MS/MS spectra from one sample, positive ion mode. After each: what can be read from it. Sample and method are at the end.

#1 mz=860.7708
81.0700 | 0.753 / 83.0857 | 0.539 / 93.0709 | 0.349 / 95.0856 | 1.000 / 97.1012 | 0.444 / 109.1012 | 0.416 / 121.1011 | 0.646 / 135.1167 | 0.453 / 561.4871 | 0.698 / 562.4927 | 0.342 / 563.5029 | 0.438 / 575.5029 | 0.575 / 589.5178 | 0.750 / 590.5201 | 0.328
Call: Ion formula C54H102NO6+; adduct and structure open. Class: Glycerolipids. Confidence 0.99. Observed at 546 s.
Fragment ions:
  589.5178 C38H69O4+
  575.5029 C37H67O4+
  563.5029 C36H67O4+
  561.4871 C36H65O4+
  135.1167 C10H15+
  121.1011 C9H13+
  109.1012 C8H13+
  97.1012 C7H13+
  95.0856 C7H11+
  93.0709 C7H9+
  83.0857 C6H11+
  81.0700 C6H9+

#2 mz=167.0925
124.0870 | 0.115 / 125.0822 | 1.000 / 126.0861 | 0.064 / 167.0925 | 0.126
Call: Likely formula C7H10N4O ([M+H]+, ion C7H11N4O+). Class: Organonitrogen compounds. Confidence 0.95. Observed at 548 s.
Ranked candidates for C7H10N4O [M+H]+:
  0.06 CC(=O)Nc1nc(C)nc(C)n1 (in silico)
  0.05 CC(=O)Nc1nnc(C)c(C)n1 (in silico)
  0.04 N-[6-(methylamino)pyrimidin-4-yl]acetamide, CNc1cc(NC(C)=O)ncn1
  0.85 other
Fragment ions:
  167.0925 C7H11N4O+ (precursor)
  125.0822 C5H9N4+
  124.0870 C6H10N3+

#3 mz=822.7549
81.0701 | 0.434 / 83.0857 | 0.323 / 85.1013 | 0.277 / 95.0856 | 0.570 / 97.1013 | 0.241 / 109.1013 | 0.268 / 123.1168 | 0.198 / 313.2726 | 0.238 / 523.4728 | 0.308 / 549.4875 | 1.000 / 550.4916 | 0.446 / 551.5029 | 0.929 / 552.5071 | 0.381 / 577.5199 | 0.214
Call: Level 3: TG 48:1 | C51H96O6 | [M+NH4]+. Observed at 548 s.
Fragment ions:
  577.5199 C37H69O4+
  551.5029 C35H67O4+
  549.4875 C35H65O4+
  523.4728 C33H63O4+
  313.2726 C19H37O3+
  123.1168 C9H15+
  109.1013 C8H13+
  97.1013 C7H13+
  95.0856 C7H11+
  85.1013 C6H13+
  83.0857 C6H11+
  81.0701 C6H9+

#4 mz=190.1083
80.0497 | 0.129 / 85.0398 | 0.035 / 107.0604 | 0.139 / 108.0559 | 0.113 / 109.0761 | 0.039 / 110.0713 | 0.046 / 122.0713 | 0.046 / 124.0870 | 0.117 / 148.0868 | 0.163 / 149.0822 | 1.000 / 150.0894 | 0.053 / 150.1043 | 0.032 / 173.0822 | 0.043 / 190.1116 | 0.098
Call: Ion formula C9H12N5+; adduct and structure open. Confidence 0.97. Observed at 549 s.
Fragment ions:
  173.0822 C9H9N4+
  149.0822 C7H9N4+
  148.0868 C8H10N3+
  124.0870 C6H10N3+
  122.0713 C6H8N3+
  110.0713 C5H8N3+
  108.0559 C5H6N3+
  107.0604 C6H7N2+
  80.0497 C5H6N+

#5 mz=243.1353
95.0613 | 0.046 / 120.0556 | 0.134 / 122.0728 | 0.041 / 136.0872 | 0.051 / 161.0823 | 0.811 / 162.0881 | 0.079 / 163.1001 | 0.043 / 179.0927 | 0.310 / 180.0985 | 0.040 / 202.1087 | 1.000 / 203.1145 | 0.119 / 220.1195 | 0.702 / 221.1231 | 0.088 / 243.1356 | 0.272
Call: Ion formula C12H15N6+; adduct and structure open. Another ion of the same compound would help confirm this. Confidence 0.97. Observed at 549 s.
Fragment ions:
  243.1356 C12H15N6+ (precursor)
  202.1087 C10H12N5+
  161.0823 C8H9N4+
  136.0872 C7H10N3+
  122.0728 C6H8N3+
  120.0556 C6H6N3+
  95.0613 C5H7N2+

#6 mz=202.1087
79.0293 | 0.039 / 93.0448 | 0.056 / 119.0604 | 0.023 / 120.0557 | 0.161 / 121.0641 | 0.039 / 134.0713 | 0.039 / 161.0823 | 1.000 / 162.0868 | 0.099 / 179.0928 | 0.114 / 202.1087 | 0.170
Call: Ion formula C10H12N5+; adduct and structure open. Confidence 0.99. Observed at 550 s.
Fragment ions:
  202.1087 C10H12N5+ (precursor)
  161.0823 C8H9N4+
  120.0557 C6H6N3+
  93.0448 C5H5N2+

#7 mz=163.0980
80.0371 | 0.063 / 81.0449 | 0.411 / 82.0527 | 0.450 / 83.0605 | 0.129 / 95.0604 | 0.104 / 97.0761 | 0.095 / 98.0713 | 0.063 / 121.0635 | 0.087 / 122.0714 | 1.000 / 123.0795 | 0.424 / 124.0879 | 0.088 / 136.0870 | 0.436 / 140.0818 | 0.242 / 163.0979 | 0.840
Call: Ion formula C8H11N4+; adduct and structure open. Confidence 1.00. Observed at 551 s.
Fragment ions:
  163.0979 C8H11N4+ (precursor)
  136.0870 C7H10N3+
  124.0879 C6H10N3+
  122.0714 C6H8N3+
  98.0713 C4H8N3+
  97.0761 C5H9N2+
  95.0604 C5H7N2+
  83.0605 C4H7N2+
  81.0449 C4H5N2+

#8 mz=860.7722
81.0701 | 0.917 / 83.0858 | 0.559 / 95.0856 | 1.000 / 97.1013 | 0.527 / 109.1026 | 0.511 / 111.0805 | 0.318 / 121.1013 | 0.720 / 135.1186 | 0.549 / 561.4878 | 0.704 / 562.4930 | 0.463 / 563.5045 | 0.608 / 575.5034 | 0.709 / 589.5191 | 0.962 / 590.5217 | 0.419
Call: Ion formula C54H102NO6+; adduct and structure open. Class: Glycerolipids. Confidence 0.99. Observed at 552 s.
Fragment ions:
  589.5191 C38H69O4+
  575.5034 C37H67O4+
  563.5045 C36H67O4+
  561.4878 C36H65O4+
  121.1013 C9H13+
  111.0805 C7H11O+
  109.1026 C8H13+
  97.1013 C7H13+
  95.0856 C7H11+
  83.0858 C6H11+
  81.0701 C6H9+

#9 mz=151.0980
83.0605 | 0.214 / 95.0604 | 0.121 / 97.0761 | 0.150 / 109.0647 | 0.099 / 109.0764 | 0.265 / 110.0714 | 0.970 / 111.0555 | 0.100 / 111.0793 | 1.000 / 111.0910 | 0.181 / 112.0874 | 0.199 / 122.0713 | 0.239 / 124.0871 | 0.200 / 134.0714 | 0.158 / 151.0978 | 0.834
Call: Ion formula C7H11N4+; adduct and structure open. Confidence 0.99. Observed at 553 s.
Fragment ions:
  151.0978 C7H11N4+ (precursor)
  134.0714 C7H8N3+
  124.0871 C6H10N3+
  122.0713 C6H8N3+
  112.0874 C5H10N3+
  111.0910 C6H11N2+
  110.0714 C5H8N3+
  109.0764 C6H9N2+
  97.0761 C5H9N2+
  95.0604 C5H7N2+
  83.0605 C4H7N2+

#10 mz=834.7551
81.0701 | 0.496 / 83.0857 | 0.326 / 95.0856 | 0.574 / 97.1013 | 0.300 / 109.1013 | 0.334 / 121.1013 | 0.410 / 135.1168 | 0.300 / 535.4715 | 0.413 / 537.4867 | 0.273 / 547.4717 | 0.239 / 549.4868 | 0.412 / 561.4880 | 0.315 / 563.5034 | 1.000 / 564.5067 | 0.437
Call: Level 3: TG 49:2 | C52H96O6 | [M+NH4]+. Observed at 554 s.
Fragment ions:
  563.5034 C36H67O4+
  561.4880 C36H65O4+
  549.4868 C35H65O4+
  547.4717 C35H63O4+
  537.4867 C34H65O4+
  535.4715 C34H63O4+
  135.1168 C10H15+
  121.1013 C9H13+
  109.1013 C8H13+
  97.1013 C7H13+
  95.0856 C7H11+
  83.0857 C6H11+
  81.0701 C6H9+

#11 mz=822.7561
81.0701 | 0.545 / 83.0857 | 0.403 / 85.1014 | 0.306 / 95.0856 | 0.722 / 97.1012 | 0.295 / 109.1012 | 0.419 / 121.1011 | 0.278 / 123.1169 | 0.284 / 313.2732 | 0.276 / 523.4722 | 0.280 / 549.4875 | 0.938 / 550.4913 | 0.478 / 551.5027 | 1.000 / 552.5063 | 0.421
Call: Lipid: TG 48:1 (C51H96O6, [M+NH4]+). Observed at 555 s.
Fragment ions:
  551.5027 C35H67O4+
  549.4875 C35H65O4+
  523.4722 C33H63O4+
  313.2732 C19H37O3+
  123.1169 C9H15+
  121.1011 C9H13+
  109.1012 C8H13+
  97.1012 C7H13+
  95.0856 C7H11+
  85.1014 C6H13+
  83.0857 C6H11+
  81.0701 C6H9+

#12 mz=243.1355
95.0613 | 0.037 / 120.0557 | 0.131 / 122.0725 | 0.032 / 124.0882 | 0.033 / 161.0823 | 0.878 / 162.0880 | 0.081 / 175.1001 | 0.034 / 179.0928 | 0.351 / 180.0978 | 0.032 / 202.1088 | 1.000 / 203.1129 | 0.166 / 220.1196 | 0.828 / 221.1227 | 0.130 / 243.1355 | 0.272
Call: Ion formula C12H15N6+; adduct and structure open. Another ion of the same compound would help confirm this. Confidence 0.97. Observed at 555 s.
Fragment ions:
  243.1355 C12H15N6+ (precursor)
  202.1088 C10H12N5+
  161.0823 C8H9N4+
  120.0557 C6H6N3+

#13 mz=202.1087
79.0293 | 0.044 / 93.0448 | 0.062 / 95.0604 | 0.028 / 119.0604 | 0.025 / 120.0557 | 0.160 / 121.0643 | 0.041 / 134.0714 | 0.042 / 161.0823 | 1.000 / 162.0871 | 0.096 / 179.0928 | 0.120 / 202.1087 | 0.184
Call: Ion formula C10H12N5+; adduct and structure open. Confidence 0.99. Observed at 556 s.
Fragment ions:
  202.1087 C10H12N5+ (precursor)
  161.0823 C8H9N4+
  134.0714 C7H8N3+
  120.0557 C6H6N3+
  93.0448 C5H5N2+
  79.0293 C4H3N2+

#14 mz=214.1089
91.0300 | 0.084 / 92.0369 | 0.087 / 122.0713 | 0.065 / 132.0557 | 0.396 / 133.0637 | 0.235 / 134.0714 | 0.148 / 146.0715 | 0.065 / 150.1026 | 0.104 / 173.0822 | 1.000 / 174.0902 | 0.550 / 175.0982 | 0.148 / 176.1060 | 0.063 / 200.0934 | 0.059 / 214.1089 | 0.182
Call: Ion formula C11H12N5+; adduct and structure open. Confidence 0.96. Observed at 556 s.
Fragment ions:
  214.1089 C11H12N5+ (precursor)
  200.0934 C10H10N5+
  175.0982 C9H11N4+
  173.0822 C9H9N4+
  146.0715 C8H8N3+
  134.0714 C7H8N3+
  132.0557 C7H6N3+
  122.0713 C6H8N3+
  91.0300 C5H3N2+

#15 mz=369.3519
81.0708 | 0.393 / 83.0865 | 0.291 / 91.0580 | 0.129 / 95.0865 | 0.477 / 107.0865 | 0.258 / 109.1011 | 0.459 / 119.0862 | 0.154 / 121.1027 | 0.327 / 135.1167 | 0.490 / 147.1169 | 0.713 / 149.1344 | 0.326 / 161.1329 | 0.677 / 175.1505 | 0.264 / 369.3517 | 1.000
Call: Ion formula C27H45+; adduct and structure open. Class: Steroids and steroid derivatives. Confidence 1.00. Observed at 557 s.
Fragment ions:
  369.3517 C27H45+ (precursor)
  161.1329 C12H17+
  147.1169 C11H15+
  135.1167 C10H15+
  121.1027 C9H13+
  119.0862 C9H11+
  109.1011 C8H13+
  107.0865 C8H11+
  95.0865 C7H11+
  83.0865 C6H11+
  81.0708 C6H9+

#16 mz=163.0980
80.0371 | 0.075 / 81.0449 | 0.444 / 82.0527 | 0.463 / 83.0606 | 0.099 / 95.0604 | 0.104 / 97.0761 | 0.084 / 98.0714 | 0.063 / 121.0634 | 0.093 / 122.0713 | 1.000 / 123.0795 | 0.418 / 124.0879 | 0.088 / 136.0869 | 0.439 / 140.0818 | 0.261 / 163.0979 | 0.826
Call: Ion formula C8H11N4+; adduct and structure open. Confidence 1.00. Observed at 557 s.
Fragment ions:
  163.0979 C8H11N4+ (precursor)
  136.0869 C7H10N3+
  124.0879 C6H10N3+
  122.0713 C6H8N3+
  98.0714 C4H8N3+
  97.0761 C5H9N2+
  95.0604 C5H7N2+
  83.0606 C4H7N2+
  81.0449 C4H5N2+

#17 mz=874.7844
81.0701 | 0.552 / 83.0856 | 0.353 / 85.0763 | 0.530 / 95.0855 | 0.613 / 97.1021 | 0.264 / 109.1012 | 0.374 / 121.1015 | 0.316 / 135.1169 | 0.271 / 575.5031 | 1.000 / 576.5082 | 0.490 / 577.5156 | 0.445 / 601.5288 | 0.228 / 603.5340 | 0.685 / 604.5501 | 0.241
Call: Ion formula C55H104NO6+; adduct and structure open. Class: Glycerolipids. Confidence 0.99. Observed at 557 s.
Fragment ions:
  604.5501 C35H74NO6+
  603.5340 C39H71O4+
  577.5156 C37H69O4+
  575.5031 C37H67O4+
  135.1169 C10H15+
  121.1015 C9H13+
  109.1012 C8H13+
  97.1021 C7H13+
  95.0855 C7H11+
  83.0856 C6H11+
  81.0701 C6H9+

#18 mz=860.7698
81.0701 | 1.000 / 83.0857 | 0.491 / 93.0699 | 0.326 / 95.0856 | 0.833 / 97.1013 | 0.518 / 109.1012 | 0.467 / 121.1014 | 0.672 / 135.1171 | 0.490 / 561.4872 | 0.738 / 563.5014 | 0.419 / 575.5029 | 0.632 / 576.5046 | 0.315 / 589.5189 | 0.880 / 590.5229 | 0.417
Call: triacylglycerol; TG 51:3; C54H98O6; [M+NH4]+. Observed at 558 s.
Fragment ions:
  589.5189 C38H69O4+
  575.5029 C37H67O4+
  563.5014 C36H67O4+
  561.4872 C36H65O4+
  135.1171 C10H15+
  121.1014 C9H13+
  109.1012 C8H13+
  97.1013 C7H13+
  95.0856 C7H11+
  93.0699 C7H9+
  83.0857 C6H11+
  81.0701 C6H9+

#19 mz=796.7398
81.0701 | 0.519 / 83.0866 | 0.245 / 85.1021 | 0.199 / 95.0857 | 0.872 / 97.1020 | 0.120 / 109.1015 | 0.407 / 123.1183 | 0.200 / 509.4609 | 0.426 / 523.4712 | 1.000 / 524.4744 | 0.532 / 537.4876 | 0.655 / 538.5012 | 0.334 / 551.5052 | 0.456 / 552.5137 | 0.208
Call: triacylglycerol; TG 46:0; C49H94O6; [M+NH4]+. Observed at 558 s.
Fragment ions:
  551.5052 C35H67O4+
  537.4876 C34H65O4+
  523.4712 C33H63O4+
  509.4609 C32H61O4+
  123.1183 C9H15+
  109.1015 C8H13+
  97.1020 C7H13+
  95.0857 C7H11+
  85.1021 C6H13+
  83.0866 C6H11+
  81.0701 C6H9+

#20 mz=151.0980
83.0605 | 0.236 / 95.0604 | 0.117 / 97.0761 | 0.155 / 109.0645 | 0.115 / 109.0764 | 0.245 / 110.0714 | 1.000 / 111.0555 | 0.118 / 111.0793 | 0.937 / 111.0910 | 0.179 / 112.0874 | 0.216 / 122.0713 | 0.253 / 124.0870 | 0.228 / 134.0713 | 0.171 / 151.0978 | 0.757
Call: Ion formula C7H11N4+; adduct and structure open. Confidence 0.99. Observed at 559 s.
Fragment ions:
  151.0978 C7H11N4+ (precursor)
  134.0713 C7H8N3+
  124.0870 C6H10N3+
  122.0713 C6H8N3+
  112.0874 C5H10N3+
  111.0910 C6H11N2+
  110.0714 C5H8N3+
  109.0764 C6H9N2+
  97.0761 C5H9N2+
  95.0604 C5H7N2+
  83.0605 C4H7N2+

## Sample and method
Mass spectrometer: Q Exactive
This injection: run type: blank
Project: hair follicles propimycin detection
